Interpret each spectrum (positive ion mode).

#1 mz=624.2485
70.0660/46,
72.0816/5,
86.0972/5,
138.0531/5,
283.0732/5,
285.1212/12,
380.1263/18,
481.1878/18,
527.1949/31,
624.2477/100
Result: Ion C29H39N5NaO7S+, likely [M+Na]+ of C29H39N5O7S; structure open. Retention time: 628 s.
Assigned peaks: 70.0660: C4H8N+ | 72.0816: C4H10N+ | 86.0972: C5H12N+ | 138.0531: C5H9NNaO2+ | 527.1949: C24H32N4NaO6S+ | 624.2477: precursor
Ranked candidates for C29H39N5O7S [M+Na]+: CSCCC(NC(=O)C1CCC(=O)N1)C(=O)N1CCCC1C(=O)NC(Cc1ccccc1)C(=O)N1CCCC1C(=O)O (in silico) (16%) | not listed (84%)

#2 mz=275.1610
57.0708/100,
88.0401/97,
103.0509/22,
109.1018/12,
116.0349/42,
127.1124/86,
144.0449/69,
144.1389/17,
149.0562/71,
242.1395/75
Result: Ion C12H23N2O5+, likely [M+H]+ of C12H22N2O5; structure open. Class: Carboxylic acids and derivatives. Retention time: 631 s.
Assigned peaks: 57.0708: C4H9+ | 88.0401: C3H6NO2+ | 103.0509: C3H7N2O2+ | 109.1018: C8H13+ | 116.0349: C4H6NO3+ | 127.1124: C8H15O+ | 144.0449: C9H6NO+ | 144.1389: C8H18NO+ | 149.0562: C4H9N2O4+
Ranked candidates for C12H22N2O5 [M+H]+: CCCCCCCC(=O)NC(CC(=O)NO)C(=O)O (in silico) (12%) | not listed (88%)

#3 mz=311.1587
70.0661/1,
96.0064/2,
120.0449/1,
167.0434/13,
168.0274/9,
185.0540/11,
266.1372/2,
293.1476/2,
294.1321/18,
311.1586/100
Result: Ion C13H24N2NaO5+, likely [M+Na]+ of C13H24N2O5; structure open. Retention time: 627 s.
Assigned peaks: 70.0661: C4H8N+ | 96.0064: C2H3NNaO2+ | 167.0434: C5H8N2NaO3+ | 168.0274: C5H7NNaO4+ | 185.0540: C5H10N2NaO4+ | 266.1372: C12H21NNaO4+ | 293.1476: C13H22N2NaO4+ | 294.1321: C13H21NNaO5+ | 311.1586: precursor

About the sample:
Organism: Pseudomonas fluorescens
Instrument: Q Exactive
Preparation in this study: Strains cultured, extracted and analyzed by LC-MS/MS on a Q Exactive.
Strain: FW300-N2E3
Study: Tiny Earth JGI strains Batch 1
Accession: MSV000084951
